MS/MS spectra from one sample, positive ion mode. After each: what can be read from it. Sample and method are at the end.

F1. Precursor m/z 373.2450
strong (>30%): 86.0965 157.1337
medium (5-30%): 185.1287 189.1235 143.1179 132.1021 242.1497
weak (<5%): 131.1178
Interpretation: Likely formula C17H32N4O5 ([M+H]+, ion C17H33N4O5+). Class: Polypeptides. Elutes at 2.7 min.
Assigned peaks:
86.0965 C5H12N+
131.1178 C6H15N2O+
132.1021 C6H14NO2+
143.1179 C7H15N2O+
157.1337 C8H17N2O+
185.1287 C9H17N2O2+ (C8H16N2O3 lost)
189.1235 C8H17N2O3+ (C9H16N2O2 lost)
242.1497 C11H20N3O3+ (C6H13NO2 lost)

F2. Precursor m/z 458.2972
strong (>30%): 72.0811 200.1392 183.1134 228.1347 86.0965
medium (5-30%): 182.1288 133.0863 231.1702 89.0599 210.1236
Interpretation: Likely formula C21H39N5O6 ([M+H]+, ion C21H40N5O6+). Elutes at 2.7 min.
Assigned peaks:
72.0811 C4H10N+
86.0965 C5H12N+
182.1288 C9H16N3O+
183.1134 C9H15N2O2+
200.1392 C9H18N3O2+
210.1236 C10H16N3O2+
228.1347 C10H18N3O3+
231.1702 C11H23N2O3+

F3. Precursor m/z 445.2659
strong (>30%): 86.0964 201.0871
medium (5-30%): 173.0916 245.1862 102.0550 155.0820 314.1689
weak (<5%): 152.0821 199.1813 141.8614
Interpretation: Likely formula C20H36N4O7 ([M+H]+, ion C20H37N4O7+). Class: Polypeptides. Elutes at 2.8 min.
Assigned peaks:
86.0964 C5H12N+
102.0550 C4H8NO2+
152.0821 C7H10N3O+
155.0820 C7H11N2O2+
173.0916 C7H13N2O3+
199.1813 C11H23N2O+
201.0871 C8H13N2O4+
245.1862 C12H25N2O3+

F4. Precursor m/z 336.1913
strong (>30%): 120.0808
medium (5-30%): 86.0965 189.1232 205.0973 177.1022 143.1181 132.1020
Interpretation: Likely formula C17H25N3O4 ([M+H]+, ion C17H26N3O4+). Elutes at 3.0 min.
Possible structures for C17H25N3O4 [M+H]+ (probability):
Gly-Phe-Leu, CC(C)CC(NC(=O)C(Cc1ccccc1)NC(=O)CN)C(=O)O (0.20)
Gly-Phe-Ile, CCC(C)C(NC(=O)C(Cc1ccccc1)NC(=O)CN)C(=O)O (0.06)
Phe-Gly-Leu, CC(C)CC(NC(=O)CNC(=O)C(N)Cc1ccccc1)C(=O)O (0.03)
not listed (0.71)
Assigned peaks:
86.0965 C5H12N+
120.0808 C8H10N+
132.1020 C6H14NO2+
143.1181 C7H15N2O+ (C10H11NO3 lost)
177.1022 C10H13N2O+ (C7H13NO3 lost)
189.1232 C8H17N2O3+ (C9H9NO lost)
205.0973 C11H13N2O2+ (C6H13NO2 lost)

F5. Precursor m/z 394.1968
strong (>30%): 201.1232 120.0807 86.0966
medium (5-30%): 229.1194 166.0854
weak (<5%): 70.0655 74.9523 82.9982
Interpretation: Likely formula C19H27N3O6 ([M+H]+, ion C19H28N3O6+). Elutes at 3.0 min.
Possible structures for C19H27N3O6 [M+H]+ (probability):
Asp-Leu-Phe, CC(C)CC(NC(=O)C(N)CC(=O)O)C(=O)NC(Cc1ccccc1)C(=O)O (0.07)
Asp-Ile-Phe, CCC(C)C(NC(=O)C(N)CC(=O)O)C(=O)NC(Cc1ccccc1)C(=O)O (0.04)
not listed (0.89)
Assigned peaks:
70.0655 C4H8N+
82.9982 H3O5+
86.0966 C5H12N+
120.0807 C8H10N+
166.0854 C9H12NO2+
201.1232 C9H17N2O3+ (C10H11NO3 lost)

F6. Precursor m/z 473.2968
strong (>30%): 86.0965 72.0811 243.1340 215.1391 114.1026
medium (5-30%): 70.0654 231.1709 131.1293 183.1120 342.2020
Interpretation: Likely formula C22H40N4O7 ([M+H]+, ion C22H41N4O7+). Elutes at 3.1 min.
Assigned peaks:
70.0654 C4H8N+
72.0811 C4H10N+
86.0965 C5H12N+
114.1026 C5H12N3+
131.1293 C5H15N4+
183.1120 C9H15N2O2+
215.1391 C10H19N2O3+
231.1709 C11H23N2O3+
243.1340 C11H19N2O4+
342.2020 C16H28N3O5+ (C6H13NO2 lost)

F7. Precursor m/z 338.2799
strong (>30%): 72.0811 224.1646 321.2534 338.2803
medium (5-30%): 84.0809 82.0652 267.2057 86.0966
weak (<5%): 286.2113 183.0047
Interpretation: The ion is C19H36N3O2+. Elutes at 3.2 min.
Assigned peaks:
72.0811 C4H10N+
82.0652 C5H8N+
84.0809 C5H10N+
86.0966 C5H12N+
224.1646 C13H22NO2+ (C6H14N2 lost)
267.2057 C15H27N2O2+ (C4H9N lost)
321.2534 C19H33N2O2+ (NH3 lost)
338.2803 C19H36N3O2+ precursor

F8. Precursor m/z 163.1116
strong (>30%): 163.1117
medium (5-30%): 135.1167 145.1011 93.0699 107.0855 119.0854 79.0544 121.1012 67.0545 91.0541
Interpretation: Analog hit: Dihydrojasmonic Acid | CCCCCC1C(=O)CCC1CC(=O)O | [M+H-2H2O]+ | delta -14.0157 | -CH2. That gives C11H15O+. The link is tentative. Elutes at 3.3 min.
Assigned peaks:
67.0545 C5H7+ (C6H8O lost)
79.0544 C6H7+ (C5H8O lost)
91.0541 C7H7+ (C4H8O lost)
93.0699 C7H9+ (C4H6O lost)
107.0855 C8H11+ (C3H4O lost)
119.0854 C9H11+ (C2H4O lost)
121.1012 C9H13+ (C2H2O lost)
135.1167 C10H15+ (CO lost)
145.1011 C11H13+ (H2O lost)
163.1117 C11H15O+ precursor

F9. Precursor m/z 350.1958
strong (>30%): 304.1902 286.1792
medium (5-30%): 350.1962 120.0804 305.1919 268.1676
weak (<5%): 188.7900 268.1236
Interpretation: Likely formula C19H27NO5 ([M+H]+, ion C19H28NO5+). Class: Carboxylic acids and derivatives. Elutes at 3.3 min.
Assigned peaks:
120.0804 C8H10N+
286.1792 C18H24NO2+ (CH2O2 + H2O lost)
304.1902 C18H26NO3+ (CH2O2 lost)
350.1962 C19H28NO5+ precursor

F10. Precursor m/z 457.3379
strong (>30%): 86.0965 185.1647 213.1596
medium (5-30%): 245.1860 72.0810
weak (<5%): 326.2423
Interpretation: Likely formula C23H44N4O5 ([M+H]+, ion C23H45N4O5+). Elutes at 3.4 min.
Assigned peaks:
72.0810 C4H10N+
86.0965 C5H12N+
185.1647 C10H21N2O+
213.1596 C11H21N2O2+
245.1860 C12H25N2O3+

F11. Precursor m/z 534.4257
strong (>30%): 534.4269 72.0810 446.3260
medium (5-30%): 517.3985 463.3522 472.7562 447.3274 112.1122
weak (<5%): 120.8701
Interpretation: The ion is C31H56N3O4+. Class: Steroids and steroid derivatives. Elutes at 3.4 min.
Assigned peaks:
72.0810 C4H10N+
112.1122 C7H14N+
446.3260 C27H44NO4+ (C4H12N2 lost)
463.3522 C27H47N2O4+ (C4H9N lost)
517.3985 C31H53N2O4+ (NH3 lost)
534.4269 C31H56N3O4+ precursor

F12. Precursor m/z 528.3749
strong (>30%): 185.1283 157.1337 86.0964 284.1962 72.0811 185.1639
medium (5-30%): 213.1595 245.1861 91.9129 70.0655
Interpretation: Likely formula C26H49N5O6 ([M+H]+, ion C26H50N5O6+). Class: Carboxylic acids and derivatives. Elutes at 3.5 min.
Assigned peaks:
70.0655 C4H8N+
72.0811 C4H10N+
86.0964 C5H12N+
157.1337 C8H17N2O+
185.1283 C9H17N2O2+
213.1595 C11H21N2O2+
245.1861 C12H25N2O3+
284.1962 C14H26N3O3+

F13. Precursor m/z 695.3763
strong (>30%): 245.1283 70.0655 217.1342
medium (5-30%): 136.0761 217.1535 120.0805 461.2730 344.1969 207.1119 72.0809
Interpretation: Likely formula C36H50N6O8 ([M+H]+, ion C36H51N6O8+). Class: Polypeptides. Elutes at 3.6 min.
Possible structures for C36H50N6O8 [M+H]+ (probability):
CC(NC(=O)C(N)Cc1ccc(O)cc1)C(=O)N1CCCC1C(=O)NC(Cc1ccccc1)C(=O)NC(C(=O)NC(C(=O)O)C(C)C)C(C)C (in silico) (0.23)
not listed (0.77)
Assigned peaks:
70.0655 C4H8N+
72.0809 C4H10N+
120.0805 C8H10N+
136.0761 C8H10NO+
217.1342 C13H17N2O+
245.1283 C14H17N2O2+
344.1969 C19H26N3O3+

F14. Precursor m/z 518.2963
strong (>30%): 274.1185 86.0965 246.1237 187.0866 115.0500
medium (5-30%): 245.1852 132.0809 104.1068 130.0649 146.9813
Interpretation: Likely formula C26H39N5O6 ([M+H]+, ion C26H40N5O6+). Class: Polypeptides. Elutes at 3.7 min.
Assigned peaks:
86.0965 C5H12N+
104.1068 C5H14NO+
115.0500 C4H7N2O2+
130.0649 C9H8N+
132.0809 C9H10N+
187.0866 C11H11N2O+
245.1852 C12H25N2O3+
246.1237 C13H16N3O2+
274.1185 C14H16N3O3+

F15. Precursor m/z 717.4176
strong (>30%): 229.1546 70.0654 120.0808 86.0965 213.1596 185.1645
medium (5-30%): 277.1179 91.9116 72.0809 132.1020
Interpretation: Likely formula C36H56N6O9 ([M+H]+, ion C36H57N6O9+). Class: Polypeptides. Elutes at 3.7 min.
Assigned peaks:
70.0654 C4H8N+
72.0809 C4H10N+
86.0965 C5H12N+
120.0808 C8H10N+
132.1020 C6H14NO2+
185.1645 C10H21N2O+
213.1596 C11H21N2O2+
229.1546 C11H21N2O3+
277.1179 C14H17N2O4+

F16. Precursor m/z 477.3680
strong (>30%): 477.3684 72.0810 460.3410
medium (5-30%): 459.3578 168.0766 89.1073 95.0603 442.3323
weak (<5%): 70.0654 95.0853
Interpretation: Likely formula C28H48N2O4 ([M+H]+, ion C28H49N2O4+). Class: Steroids and steroid derivatives. Elutes at 3.8 min.
Possible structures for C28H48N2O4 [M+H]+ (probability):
CC(CCC(=O)NCCCCN)C1CCC2C3C(=O)C(O)C4CC(O)CCC4(C)C3CCC12C (in silico) (0.15)
CC(CCC(=O)NCCCCN)C1CCC2C3C(O)CC4CC(=O)CCC4(C)C3CC(O)C12C (in silico) (0.05)
not listed (0.80)
Assigned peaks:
70.0654 C4H8N+
72.0810 C4H10N+
89.1073 C4H13N2+
95.0603 C5H7N2+
95.0853 C7H11+
442.3323 C28H44NO3+ (H2O + NH3 lost)
459.3578 C28H47N2O3+ (H2O lost)
460.3410 C28H46NO4+ (NH3 lost)
477.3684 C28H49N2O4+ precursor

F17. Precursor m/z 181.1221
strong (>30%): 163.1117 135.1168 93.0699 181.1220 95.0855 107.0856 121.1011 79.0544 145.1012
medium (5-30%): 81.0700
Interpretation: Dihydroactinidiolide, C11H16O2, [M+H]+, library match (level 2). SMILES CC1(C)CCCC2(C)OC(=O)C=C12. Belongs to Organoheterocyclic compounds > Benzofurans. Elutes at 3.9 min.
Assigned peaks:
79.0544 C6H7+ (C5H10O2 lost)
81.0700 C6H9+ (C5H8O2 lost)
93.0699 C7H9+ (C4H8O2 lost)
95.0855 C7H11+ (C4H6O2 lost)
107.0856 C8H11+ (C3H6O2 lost)
121.1011 C9H13+ (C2H4O2 lost)
135.1168 C10H15+ (CH2O2 lost)
145.1012 C11H13+ (2 H2O lost)
163.1117 C11H15O+ (H2O lost)
181.1220 C11H17O2+ precursor

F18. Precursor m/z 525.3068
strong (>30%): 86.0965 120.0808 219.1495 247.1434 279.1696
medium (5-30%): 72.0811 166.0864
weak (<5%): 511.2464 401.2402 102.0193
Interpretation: Likely formula C29H40N4O5 ([M+H]+, ion C29H41N4O5+). Elutes at 3.9 min.
Possible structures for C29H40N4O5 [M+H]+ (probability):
CC(C)CC(NC(=O)C(NC(=O)C(N)Cc1ccccc1)C(C)C)C(=O)NC(Cc1ccccc1)C(=O)O (in silico) (0.18)
CCC(C)C(NC(=O)C(NC(=O)C(N)Cc1ccccc1)C(C)C)C(=O)NC(Cc1ccccc1)C(=O)O (in silico) (0.05)
not listed (0.77)
Assigned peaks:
72.0811 C4H10N+
86.0965 C5H12N+
102.0193 C3H4NO3+
120.0808 C8H10N+
166.0864 C9H12NO2+
219.1495 C13H19N2O+
247.1434 C14H19N2O2+
279.1696 C15H23N2O3+

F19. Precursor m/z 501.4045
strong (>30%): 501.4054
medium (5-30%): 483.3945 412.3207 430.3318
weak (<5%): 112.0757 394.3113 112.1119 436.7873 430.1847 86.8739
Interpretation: Ion formula probably C31H53N2O3+. Elutes at 4.0 min.
Assigned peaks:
112.0757 C6H10NO+
112.1119 C7H14N+
412.3207 C27H42NO2+ (C4H11NO lost)
430.3318 C27H44NO3+ (C4H9N lost)
483.3945 C31H51N2O2+ (H2O lost)
501.4054 C31H53N2O3+ precursor

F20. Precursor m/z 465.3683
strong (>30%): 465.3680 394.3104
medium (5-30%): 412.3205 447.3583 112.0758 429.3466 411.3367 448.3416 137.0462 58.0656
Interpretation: [M+H]+ of C27H48N2O4: 1,3-diaminopropane-CA, CC(CCC(=O)NCCCN)C1CCC2C3C(O)CC4CC(O)CCC4(C)C3CC(O)C12C, or an isomer much like it. Class: Steroids and steroid derivatives. Elutes at 4.0 min.
Possible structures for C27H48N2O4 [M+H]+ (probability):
1,3-diaminopropane-CA, CC(CCC(=O)NCCCN)C1CCC2C3C(O)CC4CC(O)CCC4(C)C3CC(O)C12C (0.35)
CC(CCC(=O)NCCCN)C1CCC2C3C(O)C(O)C4CC(O)CCC4(C)C3CCC12C (in silico) (0.03)
not listed (0.62)
Assigned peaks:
58.0656 C3H8N+
112.0758 C6H10NO+
137.0462 C7H7NO2+•
394.3104 C27H40NO+ (H9NO3 lost)
411.3367 C27H43N2O+ (3 H2O lost)
412.3205 C27H42NO2+ (2 H2O + NH3 lost)
429.3466 C27H45N2O2+ (2 H2O lost)
447.3583 C27H47N2O3+ (H2O lost)
448.3416 C27H46NO4+ (NH3 lost)
465.3680 C27H49N2O4+ precursor

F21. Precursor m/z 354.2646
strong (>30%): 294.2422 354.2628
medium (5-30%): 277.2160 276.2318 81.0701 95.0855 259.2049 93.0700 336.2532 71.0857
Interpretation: The ion is C20H36NO4+. Elutes at 4.2 min.
Assigned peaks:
71.0857 C5H11+
81.0701 C6H9+
93.0700 C7H9+
95.0855 C7H11+
259.2049 C18H27O+ (C2H9NO3 lost)
276.2318 C18H30NO+ (C2H6O3 lost)
277.2160 C18H29O2+ (C2H7NO2 lost)
294.2422 C18H32NO2+ (C2H4O2 lost)
336.2532 C20H34NO3+ (H2O lost)
354.2628 C20H36NO4+ precursor

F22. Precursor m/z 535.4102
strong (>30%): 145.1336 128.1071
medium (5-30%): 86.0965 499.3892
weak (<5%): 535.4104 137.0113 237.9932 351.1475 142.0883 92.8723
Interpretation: Likely formula C31H54N2O5 ([M+H]+, ion C31H55N2O5+). Class: Steroids and steroid derivatives. Elutes at 4.2 min.
Possible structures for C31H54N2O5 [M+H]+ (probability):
CC(=O)NCCCCCNC(=O)CCC(C)C1CCC2C3C(O)C(O)C4CC(O)CCC4(C)C3CCC12C (in silico) (0.20)
not listed (0.80)
Assigned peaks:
86.0965 C5H12N+
128.1071 C7H14NO+
145.1336 C7H17N2O+
499.3892 C31H51N2O3+ (2 H2O lost)
535.4104 C31H55N2O5+ precursor

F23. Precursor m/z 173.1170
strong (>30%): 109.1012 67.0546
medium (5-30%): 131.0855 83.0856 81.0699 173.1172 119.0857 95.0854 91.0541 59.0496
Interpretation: The ion is C9H17O3+. Elutes at 4.4 min.
Assigned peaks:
59.0496 C3H7O+ (C6H10O2 lost)
67.0546 C5H7+ (C4H10O3 lost)
81.0699 C6H9+ (C3H8O3 lost)
83.0856 C6H11+ (C3H6O3 lost)
91.0541 C7H7+ (C2H10O3 lost)
95.0854 C7H11+ (C2H6O3 lost)
109.1012 C8H13+ (CH2O2 + H2O lost)
119.0857 C9H11+ (3 H2O lost)
173.1172 C9H17O3+ precursor

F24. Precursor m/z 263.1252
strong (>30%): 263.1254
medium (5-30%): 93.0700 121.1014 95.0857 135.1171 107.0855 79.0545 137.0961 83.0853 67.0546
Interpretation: The ion is C13H20NaO4+. This ion alone may not settle the call. Elutes at 4.9 min.
Assigned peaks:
67.0546 C5H7+ (C8H13NaO4 lost)
79.0545 C6H7+ (C7H13NaO4 lost)
83.0853 C6H11+ (C7H9NaO4 lost)
93.0700 C7H9+ (C6H11NaO4 lost)
95.0857 C7H11+ (C6H9NaO4 lost)
107.0855 C8H11+ (C5H9NaO4 lost)
121.1014 C9H13+ (C4H7NaO4 lost)
135.1171 C10H15+ (C3H5NaO4 lost)
137.0961 C9H13O+ (C4H7NaO3 lost)
263.1254 C13H20NaO4+ precursor

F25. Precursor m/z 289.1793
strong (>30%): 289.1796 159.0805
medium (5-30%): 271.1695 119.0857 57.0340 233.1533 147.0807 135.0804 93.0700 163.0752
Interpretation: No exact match. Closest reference: FA 18:4;O ([M+H-H2O]+ 275.2006), shifted by +13.9793 (+O -H2). That gives C18H25O3+. Treat the relationship as a lead only. Elutes at 4.9 min.
Assigned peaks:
57.0340 C3H5O+
93.0700 C7H9+ (C11H16O3 lost)
119.0857 C9H11+ (C9H14O3 lost)
135.0804 C9H11O+ (C9H14O2 lost)
147.0807 C10H11O+ (C8H14O2 lost)
159.0805 C11H11O+ (C7H14O2 lost)
163.0752 C10H11O2+ (C8H14O lost)
233.1533 C15H21O2+ (C3H4O lost)
271.1695 C18H23O2+ (H2O lost)
289.1796 C18H25O3+ precursor

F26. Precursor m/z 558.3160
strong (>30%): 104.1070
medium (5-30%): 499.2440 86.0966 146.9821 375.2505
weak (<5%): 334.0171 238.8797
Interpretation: Likely formula C26H50NO8P ([M+Na]+, ion C26H50NNaO8P+). Class: Glycerophospholipids. Elutes at 5.0 min.
Assigned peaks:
86.0966 C5H12N+
104.1070 C5H14NO+
146.9821 C2H5NaO4P+
375.2505 C21H36NaO4+ (C5H14NO4P lost)
499.2440 C23H41NaO8P+ (C3H9N lost)

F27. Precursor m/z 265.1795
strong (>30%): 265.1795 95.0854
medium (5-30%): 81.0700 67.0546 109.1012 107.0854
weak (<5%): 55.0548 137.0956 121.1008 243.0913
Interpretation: The ion is C16H25O3+. Elutes at 5.3 min.
Assigned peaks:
55.0548 C4H7+
67.0546 C5H7+ (C11H18O3 lost)
81.0700 C6H9+ (C10H16O3 lost)
95.0854 C7H11+ (C9H14O3 lost)
107.0854 C8H11+ (C8H14O3 lost)
109.1012 C8H13+ (C8H12O3 lost)
121.1008 C9H13+ (C7H12O3 lost)
137.0956 C9H13O+ (C7H12O2 lost)
265.1795 C16H25O3+ precursor

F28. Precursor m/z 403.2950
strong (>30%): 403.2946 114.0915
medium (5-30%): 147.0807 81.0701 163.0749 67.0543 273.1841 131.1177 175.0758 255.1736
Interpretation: Ion formula probably C24H39N2O3+. Elutes at 5.3 min.
Assigned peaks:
67.0543 C5H7+
81.0701 C6H9+
114.0915 C6H12NO+
131.1177 C6H15N2O+
147.0807 C10H11O+
163.0749 C10H11O2+
175.0758 C11H11O2+
255.1736 C18H23O+ (C6H16N2O2 lost)
273.1841 C18H25O2+ (C6H14N2O lost)
403.2946 C24H39N2O3+ precursor

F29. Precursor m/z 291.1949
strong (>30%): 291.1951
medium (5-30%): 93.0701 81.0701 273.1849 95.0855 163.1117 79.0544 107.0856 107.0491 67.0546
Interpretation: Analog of FA 18:4; mass difference +13.9793, +O -H2. Formula C18H26O3, [M+H]+. The formula is firmer than the structure. Elutes at 5.5 min.
Assigned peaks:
67.0546 C5H7+
79.0544 C6H7+
81.0701 C6H9+
93.0701 C7H9+ (C11H18O3 lost)
95.0855 C7H11+ (C11H16O3 lost)
107.0491 C7H7O+ (C11H20O2 lost)
107.0856 C8H11+ (C10H16O3 lost)
163.1117 C11H15O+ (C7H12O2 lost)
273.1849 C18H25O2+ (H2O lost)
291.1951 C18H27O3+ precursor

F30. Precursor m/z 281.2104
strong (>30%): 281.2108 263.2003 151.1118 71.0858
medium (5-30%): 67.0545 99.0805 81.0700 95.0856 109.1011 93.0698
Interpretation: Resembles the [M+H]+ spectrum of FA 18:3;O (m/z 295.2268); the precursor differs by -CH2. Likely C17H28O3, observed as [M+H]+. Most simply one CH2 fewer (demethylated form or lower homolog), position undetermined. The formula is firmer than the structure. Elutes at 5.6 min.
Assigned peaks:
67.0545 C5H7+
71.0858 C5H11+
81.0700 C6H9+
93.0698 C7H9+ (C10H20O3 lost)
95.0856 C7H11+ (C10H18O3 lost)
99.0805 C6H11O+ (C11H18O2 lost)
109.1011 C8H13+ (C9H16O3 lost)
151.1118 C10H15O+ (C7H14O2 lost)
263.2003 C17H27O2+ (H2O lost)
281.2108 C17H29O3+ precursor

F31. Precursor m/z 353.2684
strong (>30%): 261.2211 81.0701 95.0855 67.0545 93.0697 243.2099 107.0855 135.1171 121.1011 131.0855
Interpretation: Lipid MG 18:3 (C21H36O4, [M+H]+); chains and positions are not fixed. Elutes at 5.9 min.
Assigned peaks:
67.0545 C5H7+
81.0701 C6H9+
93.0697 C7H9+
95.0855 C7H11+
107.0855 C8H11+
121.1011 C9H13+
131.0855 C10H11+
135.1171 C10H15+
243.2099 C18H27+ (C3H10O4 lost)
261.2211 C18H29O+ (C3H8O3 lost)

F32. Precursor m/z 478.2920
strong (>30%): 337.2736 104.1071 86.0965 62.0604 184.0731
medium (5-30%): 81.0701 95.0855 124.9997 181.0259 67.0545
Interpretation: The ion is C23H45NO7P+. Class: Glycerophospholipids. Elutes at 6.0 min.
Assigned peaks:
62.0604 C2H8NO+
67.0545 C5H7+
81.0701 C6H9+
86.0965 C5H12N+
95.0855 C7H11+
104.1071 C5H14NO+
124.9997 C2H6O4P+
181.0259 C5H10O5P+
184.0731 C5H15NO4P+
337.2736 C21H37O3+ (C2H8NO4P lost)

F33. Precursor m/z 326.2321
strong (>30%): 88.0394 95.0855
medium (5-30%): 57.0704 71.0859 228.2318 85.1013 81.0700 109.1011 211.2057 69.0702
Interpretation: The ion is C18H32NO4+. Class: Carboxylic acids and derivatives. Elutes at 6.0 min.
Assigned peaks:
57.0704 C4H9+
69.0702 C5H9+
71.0859 C5H11+
81.0700 C6H9+
85.1013 C6H13+
88.0394 C3H6NO2+
95.0855 C7H11+
109.1011 C8H13+
211.2057 C14H27O+ (C4H5NO3 lost)
228.2318 C14H30NO+ (C4H2O3 lost)

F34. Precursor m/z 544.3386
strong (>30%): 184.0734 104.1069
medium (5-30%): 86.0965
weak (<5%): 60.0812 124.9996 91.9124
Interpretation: LPC 20:4, C28H50NO7P, [M+H]+; lysophosphatidylcholine by its class-specific fragments. Elutes at 6.0 min.
Assigned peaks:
60.0812 C3H10N+
86.0965 C5H12N+
104.1069 C5H14NO+
124.9996 C2H6O4P+
184.0734 C5H15NO4P+

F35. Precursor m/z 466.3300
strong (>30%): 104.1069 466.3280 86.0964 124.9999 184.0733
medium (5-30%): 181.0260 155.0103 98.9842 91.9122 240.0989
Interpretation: Likely formula C23H48NO6P ([M+H]+, ion C23H49NO6P+). Class: Glycerophospholipids. Elutes at 6.1 min.
Assigned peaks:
86.0964 C5H12N+
98.9842 H4O4P+
104.1069 C5H14NO+
124.9999 C2H6O4P+
155.0103 C3H8O5P+
181.0260 C5H10O5P+
184.0733 C5H15NO4P+
240.0989 C8H19NO5P+
466.3280 C23H49NO6P+ precursor

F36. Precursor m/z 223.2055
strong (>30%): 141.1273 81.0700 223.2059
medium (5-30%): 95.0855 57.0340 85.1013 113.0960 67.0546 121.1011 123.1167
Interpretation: The ion is C15H27O+. Elutes at 6.1 min.
Assigned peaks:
57.0340 C3H5O+ (C12H22 lost)
67.0546 C5H7+ (C10H20O lost)
81.0700 C6H9+ (C9H18O lost)
85.1013 C6H13+ (C9H14O lost)
95.0855 C7H11+ (C8H16O lost)
113.0960 C7H13O+ (C8H14 lost)
121.1011 C9H13+ (C6H14O lost)
123.1167 C9H15+ (C6H12O lost)
141.1273 C9H17O+ (C6H10 lost)
223.2059 C15H27O+ precursor

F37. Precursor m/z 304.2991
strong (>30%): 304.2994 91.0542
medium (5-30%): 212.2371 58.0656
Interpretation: The ion is C21H38N+. Class: Benzene and substituted derivatives. Elutes at 6.2 min.
Assigned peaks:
58.0656 C3H8N+
91.0542 C7H7+
212.2371 C14H30N+ (C7H8 lost)
304.2994 C21H38N+ precursor

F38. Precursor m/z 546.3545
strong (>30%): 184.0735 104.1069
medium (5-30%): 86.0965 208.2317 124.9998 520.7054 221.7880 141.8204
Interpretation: Fragments are those of a lysophosphatidylcholine. Mass fits LPC 20:3, C28H52NO7P, as [M+H]+. Elutes at 6.3 min.
Assigned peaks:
86.0965 C5H12N+
104.1069 C5H14NO+
124.9998 C2H6O4P+
184.0735 C5H15NO4P+

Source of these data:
Species: Mus musculus
Instrument: Q Exactive
Time: day 62
Method: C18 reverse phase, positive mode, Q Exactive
Latitude and longitude as deposited: 40.10 N, 107.25 W
Strain: C57BL/6N
Setting: chronic disruption of rhythms
Material: feces
Social defeat: SHC
Treatment: vehicle (borate-buffered saline)
Title: ONR Primary - Stool
Tags: GNPS, stool, sleep, metabolomics
MassIVE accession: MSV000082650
